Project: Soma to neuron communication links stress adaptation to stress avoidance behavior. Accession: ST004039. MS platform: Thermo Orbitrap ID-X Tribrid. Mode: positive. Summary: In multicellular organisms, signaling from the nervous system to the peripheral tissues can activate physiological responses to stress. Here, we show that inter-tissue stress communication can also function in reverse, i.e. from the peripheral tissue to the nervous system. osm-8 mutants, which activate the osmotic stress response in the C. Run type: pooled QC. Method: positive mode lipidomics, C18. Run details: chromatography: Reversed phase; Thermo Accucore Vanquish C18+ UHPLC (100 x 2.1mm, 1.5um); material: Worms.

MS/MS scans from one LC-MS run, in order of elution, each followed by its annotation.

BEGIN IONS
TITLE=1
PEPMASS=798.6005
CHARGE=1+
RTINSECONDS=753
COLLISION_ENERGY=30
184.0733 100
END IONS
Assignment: Tentative composition C45H85NO8P+.
Peak formulas, by exact mass: 184.0733: C5H15NO4P+

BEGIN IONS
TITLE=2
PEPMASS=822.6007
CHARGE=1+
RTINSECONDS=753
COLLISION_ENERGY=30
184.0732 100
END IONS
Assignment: Tentative composition C47H85NO8P+.
Peak formulas, by exact mass: 184.0732: C5H15NO4P+

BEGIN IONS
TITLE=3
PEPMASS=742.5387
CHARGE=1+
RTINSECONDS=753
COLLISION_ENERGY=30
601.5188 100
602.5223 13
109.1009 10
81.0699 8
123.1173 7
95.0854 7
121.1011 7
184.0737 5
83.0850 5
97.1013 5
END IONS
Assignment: Composition C41H77NO8P+; not identified further. Likely class: Glycerophospholipids. (p = 1.00).
Peak formulas, by exact mass: 81.0699: C6H9+; 83.0850: C6H11+; 95.0854: C7H11+; 97.1013: C7H13+; 109.1009: C8H13+; 121.1011: C9H13+; 123.1173: C9H15+; 184.0737: C5H15NO4P+; 601.5188: C39H69O4+

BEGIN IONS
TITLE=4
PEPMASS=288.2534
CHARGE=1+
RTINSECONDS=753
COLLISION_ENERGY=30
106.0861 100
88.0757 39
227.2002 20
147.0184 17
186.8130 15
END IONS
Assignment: [M+H]+ of C16H33NO3: Lauryl diethanolamide, CCCCCCCCCCCC(=O)N(CCO)CCO, or an isomer much like it. (p = 0.97).
Peak formulas, by exact mass: 88.0757: C4H10NO+; 106.0861: C4H12NO2+; 227.2002: C14H27O2+ loss of C2H7NO
Possible structures for C16H33NO3 [M+H]+ (probability): Lauryl diethanolamide, CCCCCCCCCCCC(=O)N(CCO)CCO (0.16); not listed (0.84)

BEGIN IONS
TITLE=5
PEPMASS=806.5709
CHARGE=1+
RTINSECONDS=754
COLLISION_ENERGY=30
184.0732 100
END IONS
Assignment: [M+H]+ of PC 38:6, C46H80NO8P. (p = 0.96).
Peak formulas, by exact mass: 184.0732: C5H15NO4P+

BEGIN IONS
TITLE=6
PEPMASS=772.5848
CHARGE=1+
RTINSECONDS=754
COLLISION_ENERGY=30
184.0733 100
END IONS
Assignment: Ion C43H83NO8P+, likely [M+H]+ of C43H82NO8P; structure open. Likely class: Glycerophospholipids. (p = 0.99).
Peak formulas, by exact mass: 184.0733: C5H15NO4P+

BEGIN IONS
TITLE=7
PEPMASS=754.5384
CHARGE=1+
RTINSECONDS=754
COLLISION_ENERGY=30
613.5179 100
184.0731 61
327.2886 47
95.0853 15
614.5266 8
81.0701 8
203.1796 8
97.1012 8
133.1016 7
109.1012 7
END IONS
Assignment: Composition C42H77NO8P+; not identified further. Likely class: Glycerophospholipids. (p = 1.00).
Peak formulas, by exact mass: 81.0701: C6H9+; 95.0853: C7H11+; 97.1012: C7H13+; 109.1012: C8H13+; 133.1016: C10H13+; 184.0731: C5H15NO4P+; 203.1796: C15H23+; 327.2886: C20H39O3+; 613.5179: C40H69O4+; 614.5266: C36H73NO4P+

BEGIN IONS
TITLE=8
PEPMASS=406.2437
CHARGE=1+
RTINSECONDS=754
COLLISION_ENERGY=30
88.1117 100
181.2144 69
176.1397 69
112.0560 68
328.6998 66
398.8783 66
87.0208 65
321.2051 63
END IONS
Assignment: Unassigned.

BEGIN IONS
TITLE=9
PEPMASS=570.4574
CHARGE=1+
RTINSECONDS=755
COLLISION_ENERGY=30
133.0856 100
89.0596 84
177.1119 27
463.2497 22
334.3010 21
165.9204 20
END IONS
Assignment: Ion C29H64NO9+, likely [M+NH4]+ of C29H60O9; structure open. Likely class: Organooxygen compounds. (p = 0.91).
Peak formulas, by exact mass: 89.0596: C4H9O2+; 133.0856: C6H13O3+; 177.1119: C8H17O4+
Possible structures for C29H60O9 [M+NH4]+ (probability): CCCCCCCCCCCC(C)OCCOCCOCCOCCOCCOCCOCCOCCO (0.26); CCCCCCCCCCCCCOCCOCCOCCOCCOCCOCCOCCOCCO (0.14); CCCCCCCCCCC(CC)OCCOCCOCCOCCOCCOCCOCCOCCO (in silico) (0.04); CCCCCCC(CCCCCC)OCCOCCOCCOCCOCCOCCOCCOCCO (in silico) (0.03); not listed (0.53)

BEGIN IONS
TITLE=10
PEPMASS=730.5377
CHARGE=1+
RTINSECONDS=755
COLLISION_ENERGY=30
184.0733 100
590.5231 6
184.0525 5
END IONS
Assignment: Lipid: PC 32:2 (C40H76NO8P, [M+H]+).
Peak formulas, by exact mass: 184.0733: C5H15NO4P+

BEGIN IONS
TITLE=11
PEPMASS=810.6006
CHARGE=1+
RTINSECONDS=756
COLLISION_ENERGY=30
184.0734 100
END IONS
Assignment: [M+H]+ of PC 38:4, C46H84NO8P. (p = 0.98).
Peak formulas, by exact mass: 184.0734: C5H15NO4P+

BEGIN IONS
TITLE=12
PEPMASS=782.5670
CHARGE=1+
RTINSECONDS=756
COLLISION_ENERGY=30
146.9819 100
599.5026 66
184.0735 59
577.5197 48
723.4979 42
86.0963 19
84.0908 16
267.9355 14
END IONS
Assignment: [M+Na]+ of PC 34:1, C42H82NO8P. (p = 0.96).
Peak formulas, by exact mass: 86.0963: C5H12N+; 146.9819: C2H5NaO4P+; 577.5197: C37H69O4+; 599.5026: C39H67O4+

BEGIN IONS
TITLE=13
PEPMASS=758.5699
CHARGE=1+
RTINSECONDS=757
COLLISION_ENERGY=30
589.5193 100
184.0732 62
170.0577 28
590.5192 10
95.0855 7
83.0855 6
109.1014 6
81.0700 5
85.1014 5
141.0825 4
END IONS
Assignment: Level 3: PC 34:2 | C42H80NO8P | [M+H]+.
Peak formulas, by exact mass: 81.0700: C6H9+; 83.0855: C6H11+; 85.1014: C6H13+; 95.0855: C7H11+; 109.1014: C8H13+; 170.0577: C4H13NO4P+; 184.0732: C5H15NO4P+; 589.5193: C38H69O4+

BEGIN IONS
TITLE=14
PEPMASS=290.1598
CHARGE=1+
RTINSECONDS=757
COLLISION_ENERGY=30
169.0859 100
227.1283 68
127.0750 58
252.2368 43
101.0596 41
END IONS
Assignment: Composition C13H24NO6+; not identified further. (p = 0.93).
Peak formulas, by exact mass: 101.0596: C5H9O2+; 127.0750: C7H11O2+; 169.0859: C9H13O3+; 227.1283: C12H19O4+ loss of CH5NO2

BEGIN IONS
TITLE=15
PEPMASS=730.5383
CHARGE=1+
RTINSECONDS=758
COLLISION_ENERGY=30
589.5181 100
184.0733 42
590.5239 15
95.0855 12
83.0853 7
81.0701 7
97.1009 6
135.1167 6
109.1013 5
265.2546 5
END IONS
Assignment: Composition C40H77NO8P+; not identified further. Likely class: Glycerophospholipids. (p = 0.99).
Peak formulas, by exact mass: 81.0701: C6H9+; 83.0853: C6H11+; 95.0855: C7H11+; 97.1009: C7H13+; 109.1013: C8H13+; 135.1167: C10H15+; 184.0733: C5H15NO4P+; 589.5181: C38H69O4+

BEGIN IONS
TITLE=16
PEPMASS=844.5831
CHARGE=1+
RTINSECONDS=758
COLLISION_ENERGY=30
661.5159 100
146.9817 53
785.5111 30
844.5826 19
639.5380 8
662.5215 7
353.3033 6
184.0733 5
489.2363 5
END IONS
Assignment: Ion C47H84NNaO8P+, likely [M+Na]+ of C47H84NO8P; structure open. Likely class: Glycerophospholipids. (p = 0.98).
Peak formulas, by exact mass: 146.9817: C2H5NaO4P+; 489.2363: C25H39NaO6P+; 844.5826: C47H84NNaO8P+ (precursor)

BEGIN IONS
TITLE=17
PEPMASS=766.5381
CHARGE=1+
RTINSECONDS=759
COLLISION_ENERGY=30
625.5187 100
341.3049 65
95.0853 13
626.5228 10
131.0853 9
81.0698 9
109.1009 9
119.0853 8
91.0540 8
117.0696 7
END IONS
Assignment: PE 38:5, C43H76NO8P, [M+H]+; phosphatidylethanolamine by its class-specific fragments.
Peak formulas, by exact mass: 81.0698: C6H9+; 91.0540: C7H7+; 95.0853: C7H11+; 109.1009: C8H13+; 117.0696: C9H9+; 119.0853: C9H11+; 131.0853: C10H11+; 341.3049: C21H41O3+; 625.5187: C41H69O4+

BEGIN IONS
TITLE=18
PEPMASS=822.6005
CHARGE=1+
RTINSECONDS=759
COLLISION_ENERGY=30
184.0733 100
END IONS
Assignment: Tentative composition C47H85NO8P+.
Peak formulas, by exact mass: 184.0733: C5H15NO4P+

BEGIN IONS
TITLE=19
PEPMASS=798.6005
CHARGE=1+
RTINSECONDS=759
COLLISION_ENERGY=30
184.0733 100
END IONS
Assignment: Tentative composition C45H85NO8P+.
Peak formulas, by exact mass: 184.0733: C5H15NO4P+

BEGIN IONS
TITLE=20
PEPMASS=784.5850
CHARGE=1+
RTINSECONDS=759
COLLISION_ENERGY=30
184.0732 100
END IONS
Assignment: [M+H]+ of PC 36:3, C44H82NO8P. (p = 0.94).
Peak formulas, by exact mass: 184.0732: C5H15NO4P+

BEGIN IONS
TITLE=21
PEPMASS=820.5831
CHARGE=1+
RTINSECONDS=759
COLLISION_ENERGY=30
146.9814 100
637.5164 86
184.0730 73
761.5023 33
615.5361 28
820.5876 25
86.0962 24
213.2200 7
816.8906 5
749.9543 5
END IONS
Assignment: Tentative composition C45H84NNaO8P+.
Peak formulas, by exact mass: 86.0962: C5H12N+; 146.9814: C2H5NaO4P+; 213.2200: C14H29O+; 615.5361: C43H69NO+•; 820.5876: C45H84NNaO8P+ (precursor)

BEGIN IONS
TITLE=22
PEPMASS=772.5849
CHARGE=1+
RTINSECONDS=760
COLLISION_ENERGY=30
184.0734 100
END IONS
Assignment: Ion C43H83NO8P+, likely [M+H]+ of C43H82NO8P; structure open. Likely class: Glycerophospholipids. (p = 0.99).
Peak formulas, by exact mass: 184.0734: C5H15NO4P+

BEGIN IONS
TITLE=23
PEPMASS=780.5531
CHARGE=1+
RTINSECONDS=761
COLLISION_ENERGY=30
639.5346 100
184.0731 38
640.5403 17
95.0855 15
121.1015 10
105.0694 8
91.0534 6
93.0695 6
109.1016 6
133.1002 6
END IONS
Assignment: Composition C44H79NO8P+; not identified further. Likely class: Glycerophospholipids. (p = 1.00).
Peak formulas, by exact mass: 91.0534: C7H7+; 93.0695: C7H9+; 95.0855: C7H11+; 105.0694: C8H9+; 109.1016: C8H13+; 121.1015: C9H13+; 133.1002: C10H13+; 184.0731: C5H15NO4P+; 639.5346: C42H71O4+

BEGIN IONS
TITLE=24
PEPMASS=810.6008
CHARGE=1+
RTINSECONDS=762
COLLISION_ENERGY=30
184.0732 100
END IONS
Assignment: Ion C46H85NO8P+, likely [M+H]+ of C46H84NO8P; structure open. Likely class: Glycerophospholipids. (p = 1.00).
Peak formulas, by exact mass: 184.0732: C5H15NO4P+

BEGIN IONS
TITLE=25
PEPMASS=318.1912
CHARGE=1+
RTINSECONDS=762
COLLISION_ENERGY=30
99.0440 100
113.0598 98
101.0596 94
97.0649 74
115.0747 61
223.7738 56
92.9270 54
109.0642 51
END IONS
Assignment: Tentative composition C15H28NO6+. (p = 0.87).
Peak formulas, by exact mass: 97.0649: C6H9O+; 99.0440: C5H7O2+; 101.0596: C5H9O2+; 109.0642: C7H9O+; 113.0598: C6H9O2+; 115.0747: C6H11O2+

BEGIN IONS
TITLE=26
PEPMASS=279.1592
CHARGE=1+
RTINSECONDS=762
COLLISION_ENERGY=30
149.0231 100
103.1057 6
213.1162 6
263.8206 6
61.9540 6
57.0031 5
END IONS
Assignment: Composition C16H23O4+; not identified further. Likely class: Benzene and substituted derivatives. (p = 0.92).
Peak formulas, by exact mass: 149.0231: C8H5O3+
Possible structures for C16H22O4 [M+H]+ (probability): Diisobutyl phthalate, CC(C)COC(=O)c1ccccc1C(=O)OCC(C)C (0.15); Dibutyl phthalate, CCCCOC(=O)c1ccccc1C(=O)OCCCC (0.06); Octyl hydrogen phthalate, CCCCCCCCOC(=O)c1ccccc1C(=O)O (0.06); not listed (0.73)

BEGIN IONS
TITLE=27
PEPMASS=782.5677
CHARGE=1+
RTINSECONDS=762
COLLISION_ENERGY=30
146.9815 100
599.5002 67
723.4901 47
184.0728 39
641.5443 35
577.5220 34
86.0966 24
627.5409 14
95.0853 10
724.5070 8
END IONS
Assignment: Composition C42H82NNaO8P+; not identified further. Likely class: Glycerophospholipids. (p = 0.97).
Peak formulas, by exact mass: 86.0966: C5H12N+; 95.0853: C7H11+; 146.9815: C2H5NaO4P+; 577.5220: C40H67NO+•; 599.5002: C37H68NaO4+

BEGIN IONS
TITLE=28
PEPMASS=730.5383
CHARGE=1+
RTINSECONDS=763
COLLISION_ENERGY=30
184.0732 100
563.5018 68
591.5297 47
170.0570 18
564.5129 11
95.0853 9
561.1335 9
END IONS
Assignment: [M+H]+ of PC 32:2, C40H76NO8P (rule-based lipid annotation).
Peak formulas, by exact mass: 95.0853: C7H11+; 170.0570: C4H13NO4P+; 184.0732: C5H15NO4P+; 563.5018: C36H67O4+; 564.5129: C39H66NO+

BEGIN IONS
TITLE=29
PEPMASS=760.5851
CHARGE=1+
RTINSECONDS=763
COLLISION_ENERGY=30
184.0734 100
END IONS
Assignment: Ion C42H83NO8P+, likely [M+H]+ of C42H82NO8P; structure open. (p = 0.94).
Peak formulas, by exact mass: 184.0734: C5H15NO4P+

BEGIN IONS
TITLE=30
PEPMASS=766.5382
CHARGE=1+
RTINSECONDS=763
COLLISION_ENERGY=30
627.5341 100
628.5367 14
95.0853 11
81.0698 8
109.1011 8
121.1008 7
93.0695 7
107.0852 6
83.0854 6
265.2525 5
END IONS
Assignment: Composition C43H77NO8P+; not identified further. Likely class: Glycerophospholipids. (p = 0.99).
Peak formulas, by exact mass: 81.0698: C6H9+; 83.0854: C6H11+; 93.0695: C7H9+; 95.0853: C7H11+; 107.0852: C8H11+; 109.1011: C8H13+; 121.1008: C9H13+; 265.2525: C18H33O+; 627.5341: C41H71O4+
